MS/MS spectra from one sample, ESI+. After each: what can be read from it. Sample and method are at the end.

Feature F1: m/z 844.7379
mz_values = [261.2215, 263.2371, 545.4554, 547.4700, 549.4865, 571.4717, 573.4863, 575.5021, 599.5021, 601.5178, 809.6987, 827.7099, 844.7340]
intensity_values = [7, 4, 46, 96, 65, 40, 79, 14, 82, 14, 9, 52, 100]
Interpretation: Level 3: TG 50:4 | C53H94O6 | [M+NH4]+. Only the total of carbons and double bonds is known. Observed at 10.0 min.
Assigned peaks: m/z 261.2215 C18H29O+ | m/z 263.2371 C18H31O+ | m/z 545.4554 C35H61O4+ | m/z 547.4700 C35H63O4+ | m/z 549.4865 C35H65O4+ | m/z 571.4717 C37H63O4+ | m/z 573.4863 C37H65O4+ | m/z 575.5021 C37H67O4+ | m/z 599.5021 C39H67O4+ | m/z 601.5178 C39H69O4+ | m/z 809.6987 C53H93O5+ | m/z 827.7099 C53H95O6+ | m/z 844.7340 C53H98NO6+ (precursor)

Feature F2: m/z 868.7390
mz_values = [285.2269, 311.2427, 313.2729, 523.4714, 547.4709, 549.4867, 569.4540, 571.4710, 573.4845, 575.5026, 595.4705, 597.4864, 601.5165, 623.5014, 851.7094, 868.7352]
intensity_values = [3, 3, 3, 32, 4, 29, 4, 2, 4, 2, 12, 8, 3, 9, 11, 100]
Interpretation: Lipid: TG 52:6 (C55H94O6, [M+NH4]+). Observed at 10.0 min.
Assigned peaks: m/z 313.2729 C19H37O3+ | m/z 523.4714 C33H63O4+ | m/z 547.4709 C35H63O4+ | m/z 549.4867 C35H65O4+ | m/z 569.4540 C37H61O4+ | m/z 571.4710 C37H63O4+ | m/z 573.4845 C37H65O4+ | m/z 575.5026 C37H67O4+ | m/z 595.4705 C39H63O4+ | m/z 597.4864 C39H65O4+ | m/z 601.5165 C39H69O4+ | m/z 623.5014 C41H67O4+ | m/z 851.7094 C55H95O6+ | m/z 868.7352 C55H98NO6+ (precursor)

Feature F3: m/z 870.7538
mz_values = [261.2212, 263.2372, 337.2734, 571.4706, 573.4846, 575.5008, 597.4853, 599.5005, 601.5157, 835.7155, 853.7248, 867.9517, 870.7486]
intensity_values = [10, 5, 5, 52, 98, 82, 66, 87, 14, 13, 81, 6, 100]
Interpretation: Level 3: TG 52:5 | C55H96O6 | [M+NH4]+. Sum composition; the individual chains are not resolved. Observed at 10.1 min.
Assigned peaks: m/z 261.2212 C18H29O+ | m/z 263.2372 C18H31O+ | m/z 337.2734 C21H37O3+ | m/z 571.4706 C37H63O4+ | m/z 573.4846 C37H65O4+ | m/z 575.5008 C37H67O4+ | m/z 597.4853 C39H65O4+ | m/z 599.5005 C39H67O4+ | m/z 601.5157 C39H69O4+ | m/z 835.7155 C55H95O5+ | m/z 853.7248 C55H97O6+ | m/z 870.7486 C55H100NO6+ (precursor)

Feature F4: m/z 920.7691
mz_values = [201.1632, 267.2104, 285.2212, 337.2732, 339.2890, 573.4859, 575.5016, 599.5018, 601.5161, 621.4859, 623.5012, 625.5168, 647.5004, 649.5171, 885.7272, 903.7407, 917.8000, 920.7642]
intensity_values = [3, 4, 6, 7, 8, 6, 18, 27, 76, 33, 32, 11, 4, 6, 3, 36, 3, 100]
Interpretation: [M+NH4]+ of TG 56:8, C59H98O6 (rule-based lipid annotation). Observed at 10.1 min.
Assigned peaks: m/z 201.1632 C15H21+ | m/z 267.2104 C20H27+ | m/z 285.2212 C20H29O+ | m/z 337.2732 C21H37O3+ | m/z 339.2890 C21H39O3+ | m/z 573.4859 C37H65O4+ | m/z 575.5016 C37H67O4+ | m/z 599.5018 C39H67O4+ | m/z 601.5161 C39H69O4+ | m/z 621.4859 C41H65O4+ | m/z 623.5012 C41H67O4+ | m/z 625.5168 C41H69O4+ | m/z 647.5004 C43H67O4+ | m/z 649.5171 C43H69O4+ | m/z 903.7407 C59H99O6+ | m/z 920.7642 C59H102NO6+ (precursor)

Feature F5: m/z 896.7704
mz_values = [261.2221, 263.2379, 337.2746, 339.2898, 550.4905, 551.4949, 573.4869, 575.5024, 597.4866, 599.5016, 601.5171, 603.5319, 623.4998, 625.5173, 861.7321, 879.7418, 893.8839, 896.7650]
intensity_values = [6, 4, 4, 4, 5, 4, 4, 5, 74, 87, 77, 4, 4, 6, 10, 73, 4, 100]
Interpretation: Lipid: TG 54:6 (C57H98O6, [M+NH4]+). Observed at 10.1 min.
Assigned peaks: m/z 261.2221 C18H29O+ | m/z 263.2379 C18H31O+ | m/z 337.2746 C21H37O3+ | m/z 339.2898 C21H39O3+ | m/z 573.4869 C37H65O4+ | m/z 575.5024 C37H67O4+ | m/z 597.4866 C39H65O4+ | m/z 599.5016 C39H67O4+ | m/z 601.5171 C39H69O4+ | m/z 603.5319 C39H71O4+ | m/z 623.4998 C41H67O4+ | m/z 625.5173 C41H69O4+ | m/z 861.7321 C57H97O5+ | m/z 879.7418 C57H99O6+ | m/z 896.7650 C57H102NO6+ (precursor)

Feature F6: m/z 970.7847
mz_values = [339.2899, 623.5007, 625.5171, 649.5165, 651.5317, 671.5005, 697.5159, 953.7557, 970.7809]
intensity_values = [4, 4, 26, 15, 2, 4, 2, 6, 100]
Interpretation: Level 3: TG 60:11 | C63H100O6 | [M+NH4]+. Observed at 10.1 min.
Assigned peaks: m/z 339.2899 C21H39O3+ | m/z 623.5007 C41H67O4+ | m/z 625.5171 C41H69O4+ | m/z 649.5165 C43H69O4+ | m/z 651.5317 C43H71O4+ | m/z 671.5005 C45H67O4+ | m/z 697.5159 C47H69O4+ | m/z 953.7557 C63H101O6+ | m/z 970.7809 C63H104NO6+ (precursor)

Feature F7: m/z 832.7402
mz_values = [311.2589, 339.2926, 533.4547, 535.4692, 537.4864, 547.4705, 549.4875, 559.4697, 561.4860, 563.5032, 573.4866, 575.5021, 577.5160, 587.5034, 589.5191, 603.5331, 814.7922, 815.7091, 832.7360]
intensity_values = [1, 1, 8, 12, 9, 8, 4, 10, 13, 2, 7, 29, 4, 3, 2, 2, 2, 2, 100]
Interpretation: Level 3: TG 49:3 | C52H94O6 | [M+NH4]+. Sum composition; the individual chains are not resolved. Observed at 10.1 min.
Assigned peaks: m/z 311.2589 C19H35O3+ | m/z 533.4547 C34H61O4+ | m/z 535.4692 C34H63O4+ | m/z 537.4864 C34H65O4+ | m/z 547.4705 C35H63O4+ | m/z 549.4875 C35H65O4+ | m/z 559.4697 C36H63O4+ | m/z 561.4860 C36H65O4+ | m/z 563.5032 C36H67O4+ | m/z 573.4866 C37H65O4+ | m/z 575.5021 C37H67O4+ | m/z 577.5160 C37H69O4+ | m/z 587.5034 C38H67O4+ | m/z 589.5191 C38H69O4+ | m/z 603.5331 C39H71O4+ | m/z 815.7091 C52H95O6+ | m/z 832.7360 C52H98NO6+ (precursor)

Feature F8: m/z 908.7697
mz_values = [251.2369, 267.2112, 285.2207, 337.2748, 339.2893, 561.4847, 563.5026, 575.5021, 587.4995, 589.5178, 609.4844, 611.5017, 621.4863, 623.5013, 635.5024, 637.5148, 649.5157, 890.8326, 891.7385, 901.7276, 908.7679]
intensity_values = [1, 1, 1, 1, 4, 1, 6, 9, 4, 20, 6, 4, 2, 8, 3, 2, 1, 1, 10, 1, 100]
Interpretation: [M+NH4]+ of TG 55:7, C58H98O6 (rule-based lipid annotation). Observed at 10.2 min.
Assigned peaks: m/z 251.2369 C17H31O+ | m/z 267.2112 C20H27+ | m/z 285.2207 C20H29O+ | m/z 337.2748 C21H37O3+ | m/z 339.2893 C21H39O3+ | m/z 561.4847 C36H65O4+ | m/z 563.5026 C36H67O4+ | m/z 575.5021 C37H67O4+ | m/z 589.5178 C38H69O4+ | m/z 609.4844 C40H65O4+ | m/z 611.5017 C40H67O4+ | m/z 621.4863 C41H65O4+ | m/z 623.5013 C41H67O4+ | m/z 635.5024 C42H67O4+ | m/z 649.5157 C43H69O4+ | m/z 891.7385 C58H99O6+ | m/z 908.7679 C58H102NO6+ (precursor)

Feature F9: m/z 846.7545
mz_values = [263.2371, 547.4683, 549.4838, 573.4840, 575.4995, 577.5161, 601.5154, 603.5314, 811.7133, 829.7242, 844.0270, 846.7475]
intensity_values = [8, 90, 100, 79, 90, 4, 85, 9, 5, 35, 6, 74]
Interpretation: Lipid: TG 50:3 (C53H96O6, [M+NH4]+). Sum composition; the individual chains are not resolved. Observed at 10.2 min.
Assigned peaks: m/z 263.2371 C18H31O+ | m/z 577.5161 C37H69O4+ | m/z 601.5154 C39H69O4+ | m/z 603.5314 C39H71O4+ | m/z 811.7133 C53H95O5+ | m/z 829.7242 C53H97O6+ | m/z 846.7475 C53H100NO6+ (precursor)

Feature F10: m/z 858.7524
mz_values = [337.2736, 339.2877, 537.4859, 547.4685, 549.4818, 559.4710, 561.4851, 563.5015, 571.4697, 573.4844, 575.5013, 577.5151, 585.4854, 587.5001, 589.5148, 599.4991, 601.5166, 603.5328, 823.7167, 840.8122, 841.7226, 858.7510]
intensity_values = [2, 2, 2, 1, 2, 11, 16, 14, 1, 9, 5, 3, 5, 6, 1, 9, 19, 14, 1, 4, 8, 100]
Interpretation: Ion formula C54H100NO6+; adduct and structure open. Estimated probability 1.00. Observed at 10.2 min.
Assigned peaks: m/z 337.2736 C21H37O3+ | m/z 339.2877 C21H39O3+ | m/z 537.4859 C34H65O4+ | m/z 559.4710 C36H63O4+ | m/z 561.4851 C36H65O4+ | m/z 563.5015 C36H67O4+ | m/z 571.4697 C37H63O4+ | m/z 573.4844 C37H65O4+ | m/z 575.5013 C37H67O4+ | m/z 585.4854 C38H65O4+ | m/z 587.5001 C38H67O4+ | m/z 601.5166 C39H69O4+ | m/z 603.5328 C39H71O4+ | m/z 823.7167 C54H95O5+ | m/z 858.7510 C54H100NO6+ (precursor)

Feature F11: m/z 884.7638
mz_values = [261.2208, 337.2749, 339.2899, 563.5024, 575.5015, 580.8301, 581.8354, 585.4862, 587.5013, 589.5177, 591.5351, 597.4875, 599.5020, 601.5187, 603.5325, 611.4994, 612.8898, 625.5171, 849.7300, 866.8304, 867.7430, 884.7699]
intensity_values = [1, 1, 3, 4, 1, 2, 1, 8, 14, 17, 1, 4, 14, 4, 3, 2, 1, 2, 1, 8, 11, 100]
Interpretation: Ion formula probably C56H102NO6+. Observed at 10.2 min.
Assigned peaks: m/z 261.2208 C18H29O+ | m/z 337.2749 C21H37O3+ | m/z 339.2899 C21H39O3+ | m/z 563.5024 C36H67O4+ | m/z 575.5015 C37H67O4+ | m/z 585.4862 C38H65O4+ | m/z 587.5013 C38H67O4+ | m/z 589.5177 C38H69O4+ | m/z 591.5351 C38H71O4+ | m/z 597.4875 C39H65O4+ | m/z 599.5020 C39H67O4+ | m/z 601.5187 C39H69O4+ | m/z 603.5325 C39H71O4+ | m/z 625.5171 C41H69O4+ | m/z 849.7300 C56H97O5+ | m/z 867.7430 C56H99O6+ | m/z 884.7699 C56H102NO6+ (precursor)

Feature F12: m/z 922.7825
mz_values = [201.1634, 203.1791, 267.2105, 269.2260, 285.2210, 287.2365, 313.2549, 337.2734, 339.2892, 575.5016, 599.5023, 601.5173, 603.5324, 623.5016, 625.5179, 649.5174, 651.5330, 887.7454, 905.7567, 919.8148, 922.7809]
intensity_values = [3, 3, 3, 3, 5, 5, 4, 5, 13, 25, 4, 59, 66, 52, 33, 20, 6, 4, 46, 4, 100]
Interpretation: triacylglycerol; TG 56:7; C59H100O6; [M+NH4]+. Sum composition; the individual chains are not resolved. Observed at 10.2 min.
Assigned peaks: m/z 201.1634 C15H21+ | m/z 203.1791 C15H23+ | m/z 267.2105 C20H27+ | m/z 269.2260 C20H29+ | m/z 285.2210 C20H29O+ | m/z 287.2365 C20H31O+ | m/z 313.2549 C22H33O+ | m/z 337.2734 C21H37O3+ | m/z 339.2892 C21H39O3+ | m/z 575.5016 C37H67O4+ | m/z 599.5023 C39H67O4+ | m/z 601.5173 C39H69O4+ | m/z 603.5324 C39H71O4+ | m/z 623.5016 C41H67O4+ | m/z 625.5179 C41H69O4+ | m/z 649.5174 C43H69O4+ | m/z 651.5330 C43H71O4+ | m/z 887.7454 C59H99O5+ | m/z 905.7567 C59H101O6+ | m/z 922.7809 C59H104NO6+ (precursor)

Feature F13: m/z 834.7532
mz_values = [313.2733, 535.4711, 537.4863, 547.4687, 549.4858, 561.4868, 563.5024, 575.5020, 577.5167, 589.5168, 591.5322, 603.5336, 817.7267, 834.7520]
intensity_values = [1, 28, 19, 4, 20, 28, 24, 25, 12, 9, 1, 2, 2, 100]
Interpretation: Level 3: TG 49:2 | C52H96O6 | [M+NH4]+. Observed at 10.3 min.
Assigned peaks: m/z 313.2733 C19H37O3+ | m/z 535.4711 C34H63O4+ | m/z 537.4863 C34H65O4+ | m/z 549.4858 C35H65O4+ | m/z 561.4868 C36H65O4+ | m/z 563.5024 C36H67O4+ | m/z 575.5020 C37H67O4+ | m/z 577.5167 C37H69O4+ | m/z 589.5168 C38H69O4+ | m/z 591.5322 C38H71O4+ | m/z 603.5336 C39H71O4+ | m/z 817.7267 C52H97O6+ | m/z 834.7520 C52H100NO6+ (precursor)

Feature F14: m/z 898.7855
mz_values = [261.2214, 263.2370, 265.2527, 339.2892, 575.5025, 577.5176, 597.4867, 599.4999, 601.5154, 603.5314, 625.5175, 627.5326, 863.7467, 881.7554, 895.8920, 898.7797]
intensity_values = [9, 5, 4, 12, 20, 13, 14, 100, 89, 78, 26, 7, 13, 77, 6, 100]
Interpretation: Lipid: TG 54:5 (C57H100O6, [M+NH4]+). Only the total of carbons and double bonds is known. Observed at 10.3 min.
Assigned peaks: m/z 261.2214 C18H29O+ | m/z 263.2370 C18H31O+ | m/z 265.2527 C18H33O+ | m/z 339.2892 C21H39O3+ | m/z 575.5025 C37H67O4+ | m/z 577.5176 C37H69O4+ | m/z 597.4867 C39H65O4+ | m/z 599.4999 C39H67O4+ | m/z 601.5154 C39H69O4+ | m/z 603.5314 C39H71O4+ | m/z 625.5175 C41H69O4+ | m/z 627.5326 C41H71O4+ | m/z 863.7467 C57H99O5+ | m/z 881.7554 C57H101O6+ | m/z 898.7797 C57H104NO6+ (precursor)

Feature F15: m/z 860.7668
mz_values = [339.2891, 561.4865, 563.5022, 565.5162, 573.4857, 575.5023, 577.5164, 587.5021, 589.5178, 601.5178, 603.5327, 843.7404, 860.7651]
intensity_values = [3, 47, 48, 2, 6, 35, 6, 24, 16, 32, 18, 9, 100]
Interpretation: [M+NH4]+ of TG 51:3, C54H98O6 (rule-based lipid annotation). Observed at 10.4 min.
Assigned peaks: m/z 339.2891 C21H39O3+ | m/z 561.4865 C36H65O4+ | m/z 563.5022 C36H67O4+ | m/z 565.5162 C36H69O4+ | m/z 573.4857 C37H65O4+ | m/z 575.5023 C37H67O4+ | m/z 577.5164 C37H69O4+ | m/z 587.5021 C38H67O4+ | m/z 589.5178 C38H69O4+ | m/z 601.5178 C39H69O4+ | m/z 603.5327 C39H71O4+ | m/z 843.7404 C54H99O6+ | m/z 860.7651 C54H102NO6+ (precursor)

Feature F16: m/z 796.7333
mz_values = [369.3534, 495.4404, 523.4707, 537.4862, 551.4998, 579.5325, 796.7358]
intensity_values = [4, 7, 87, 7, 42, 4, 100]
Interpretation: Likely formula C49H94O6 ([M+NH4]+, ion C49H98NO6+). Class: Glycerolipids. Estimated probability 0.96. Observed at 10.4 min.
Assigned peaks: m/z 369.3534 C27H45+ | m/z 495.4404 C31H59O4+ | m/z 523.4707 C33H63O4+ | m/z 537.4862 C34H65O4+ | m/z 579.5325 C37H71O4+ | m/z 796.7358 C49H98NO6+ (precursor)

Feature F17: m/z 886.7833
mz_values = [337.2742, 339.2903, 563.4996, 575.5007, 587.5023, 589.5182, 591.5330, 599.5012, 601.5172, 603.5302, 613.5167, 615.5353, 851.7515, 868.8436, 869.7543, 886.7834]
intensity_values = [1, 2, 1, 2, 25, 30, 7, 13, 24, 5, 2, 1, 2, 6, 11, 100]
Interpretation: Level 3: TG 53:4 | C56H100O6 | [M+NH4]+. Only the total of carbons and double bonds is known. Observed at 10.4 min.
Assigned peaks: m/z 337.2742 C21H37O3+ | m/z 339.2903 C21H39O3+ | m/z 575.5007 C37H67O4+ | m/z 587.5023 C38H67O4+ | m/z 589.5182 C38H69O4+ | m/z 591.5330 C38H71O4+ | m/z 599.5012 C39H67O4+ | m/z 601.5172 C39H69O4+ | m/z 613.5167 C40H69O4+ | m/z 615.5353 C40H71O4+ | m/z 851.7515 C56H99O5+ | m/z 869.7543 C56H101O6+ | m/z 886.7834 C56H104NO6+ (precursor)

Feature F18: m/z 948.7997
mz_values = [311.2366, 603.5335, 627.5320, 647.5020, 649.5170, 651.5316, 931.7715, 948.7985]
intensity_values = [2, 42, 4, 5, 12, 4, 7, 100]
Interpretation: [M+NH4]+ of TG 58:8, C61H102O6 (rule-based lipid annotation). Observed at 10.4 min.
Assigned peaks: m/z 311.2366 C22H31O+ | m/z 603.5335 C39H71O4+ | m/z 627.5320 C41H71O4+ | m/z 647.5020 C43H67O4+ | m/z 649.5170 C43H69O4+ | m/z 651.5316 C43H71O4+ | m/z 931.7715 C61H103O6+ | m/z 948.7985 C61H106NO6+ (precursor)

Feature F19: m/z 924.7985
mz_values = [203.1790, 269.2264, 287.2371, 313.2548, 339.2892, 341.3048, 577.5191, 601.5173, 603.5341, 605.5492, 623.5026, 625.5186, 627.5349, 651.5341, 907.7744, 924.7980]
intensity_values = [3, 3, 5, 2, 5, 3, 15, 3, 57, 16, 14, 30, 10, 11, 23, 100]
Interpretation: Lipid: TG 56:6 (C59H102O6, [M+NH4]+). Observed at 10.5 min.
Assigned peaks: m/z 203.1790 C15H23+ | m/z 269.2264 C20H29+ | m/z 287.2371 C20H31O+ | m/z 313.2548 C22H33O+ | m/z 339.2892 C21H39O3+ | m/z 341.3048 C21H41O3+ | m/z 577.5191 C37H69O4+ | m/z 601.5173 C39H69O4+ | m/z 603.5341 C39H71O4+ | m/z 605.5492 C39H73O4+ | m/z 623.5026 C41H67O4+ | m/z 625.5186 C41H69O4+ | m/z 627.5349 C41H71O4+ | m/z 651.5341 C43H71O4+ | m/z 907.7744 C59H103O6+ | m/z 924.7980 C59H106NO6+ (precursor)

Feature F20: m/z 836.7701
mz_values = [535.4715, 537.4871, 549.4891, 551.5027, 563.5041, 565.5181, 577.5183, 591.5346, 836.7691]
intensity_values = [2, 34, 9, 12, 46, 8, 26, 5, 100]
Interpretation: Lipid: TG 49:1 (C52H98O6, [M+NH4]+). Observed at 10.5 min.
Assigned peaks: m/z 535.4715 C34H63O4+ | m/z 537.4871 C34H65O4+ | m/z 549.4891 C35H65O4+ | m/z 551.5027 C35H67O4+ | m/z 563.5041 C36H67O4+ | m/z 565.5181 C36H69O4+ | m/z 577.5183 C37H69O4+ | m/z 591.5346 C38H71O4+ | m/z 836.7691 C52H102NO6+ (precursor)

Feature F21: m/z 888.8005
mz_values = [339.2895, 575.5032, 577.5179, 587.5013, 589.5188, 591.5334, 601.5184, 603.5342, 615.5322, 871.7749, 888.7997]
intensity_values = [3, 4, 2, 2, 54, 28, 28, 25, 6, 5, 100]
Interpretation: Level 3: TG 53:3 | C56H102O6 | [M+NH4]+. Sum composition; the individual chains are not resolved. Observed at 10.6 min.
Assigned peaks: m/z 339.2895 C21H39O3+ | m/z 575.5032 C37H67O4+ | m/z 577.5179 C37H69O4+ | m/z 587.5013 C38H67O4+ | m/z 589.5188 C38H69O4+ | m/z 591.5334 C38H71O4+ | m/z 601.5184 C39H69O4+ | m/z 603.5342 C39H71O4+ | m/z 615.5322 C40H71O4+ | m/z 871.7749 C56H103O6+ | m/z 888.7997 C56H106NO6+ (precursor)

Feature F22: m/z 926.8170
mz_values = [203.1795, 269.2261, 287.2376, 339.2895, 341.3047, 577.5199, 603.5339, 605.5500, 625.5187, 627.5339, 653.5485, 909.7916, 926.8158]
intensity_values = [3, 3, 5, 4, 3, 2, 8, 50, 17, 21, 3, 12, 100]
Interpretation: triacylglycerol; TG 56:5; C59H104O6; [M+NH4]+. Sum composition; the individual chains are not resolved. Observed at 10.6 min.
Assigned peaks: m/z 203.1795 C15H23+ | m/z 269.2261 C20H29+ | m/z 287.2376 C20H31O+ | m/z 339.2895 C21H39O3+ | m/z 341.3047 C21H41O3+ | m/z 577.5199 C37H69O4+ | m/z 603.5339 C39H71O4+ | m/z 605.5500 C39H73O4+ | m/z 625.5187 C41H69O4+ | m/z 627.5339 C41H71O4+ | m/z 653.5485 C43H73O4+ | m/z 909.7916 C59H105O6+ | m/z 926.8158 C59H108NO6+ (precursor)

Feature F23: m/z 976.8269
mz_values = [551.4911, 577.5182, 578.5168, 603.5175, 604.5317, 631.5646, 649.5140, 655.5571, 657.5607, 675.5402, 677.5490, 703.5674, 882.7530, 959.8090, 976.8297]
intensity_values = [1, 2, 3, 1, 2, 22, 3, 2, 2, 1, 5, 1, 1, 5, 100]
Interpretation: Level 3: TG 60:8 | C63H106O6 | [M+NH4]+. Observed at 10.6 min.
Assigned peaks: m/z 577.5182 C37H69O4+ | m/z 578.5168 C36H68NO4+ | m/z 603.5175 C42H67O2+ | m/z 604.5317 C38H70NO4+ | m/z 631.5646 C41H75O4+ | m/z 657.5607 C46H73O2+ | m/z 675.5402 C45H71O4+ | m/z 677.5490 C45H73O4+ | m/z 703.5674 C47H75O4+ | m/z 882.7530 C56H100NO6+ | m/z 959.8090 C63H107O6+ | m/z 976.8297 C63H110NO6+ (precursor)

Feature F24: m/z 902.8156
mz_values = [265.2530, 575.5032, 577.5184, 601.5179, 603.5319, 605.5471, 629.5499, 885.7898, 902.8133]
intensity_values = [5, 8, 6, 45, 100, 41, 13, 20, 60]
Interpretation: triacylglycerol; TG 54:3; C57H104O6; [M+NH4]+. Sum composition; the individual chains are not resolved. Observed at 10.7 min.
Assigned peaks: m/z 265.2530 C18H33O+ | m/z 575.5032 C37H67O4+ | m/z 577.5184 C37H69O4+ | m/z 601.5179 C39H69O4+ | m/z 603.5319 C39H71O4+ | m/z 605.5471 C39H73O4+ | m/z 629.5499 C41H73O4+ | m/z 885.7898 C57H105O6+ | m/z 902.8133 C57H108NO6+ (precursor)

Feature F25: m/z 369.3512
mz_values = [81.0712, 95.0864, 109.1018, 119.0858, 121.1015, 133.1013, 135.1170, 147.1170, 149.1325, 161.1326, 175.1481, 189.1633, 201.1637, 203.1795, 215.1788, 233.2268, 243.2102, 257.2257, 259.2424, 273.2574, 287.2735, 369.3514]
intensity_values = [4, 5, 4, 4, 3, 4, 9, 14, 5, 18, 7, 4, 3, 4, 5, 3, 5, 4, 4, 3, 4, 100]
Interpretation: Ion formula C27H45+; adduct and structure open. Estimated probability 1.00. Observed at 10.8 min.
Assigned peaks: m/z 81.0712 C6H9+ | m/z 95.0864 C7H11+ | m/z 109.1018 C8H13+ | m/z 119.0858 C9H11+ | m/z 121.1015 C9H13+ | m/z 133.1013 C10H13+ | m/z 135.1170 C10H15+ | m/z 147.1170 C11H15+ | m/z 149.1325 C11H17+ | m/z 161.1326 C12H17+ | m/z 175.1481 C13H19+ | m/z 189.1633 C14H21+ | m/z 201.1637 C15H21+ | m/z 203.1795 C15H23+ | m/z 215.1788 C16H23+ | m/z 233.2268 C17H29+ | m/z 243.2102 C18H27+ | m/z 257.2257 C19H29+ | m/z 259.2424 C19H31+ | m/z 273.2574 C20H33+ | m/z 287.2735 C21H35+ | m/z 369.3514 C27H45+ (precursor)

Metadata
Source: Homo sapiens
Material: serum
Method: positive mode
Clinical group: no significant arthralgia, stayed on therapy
Time: baseline
Treatment: before aromatase inhibitor therapy
Study: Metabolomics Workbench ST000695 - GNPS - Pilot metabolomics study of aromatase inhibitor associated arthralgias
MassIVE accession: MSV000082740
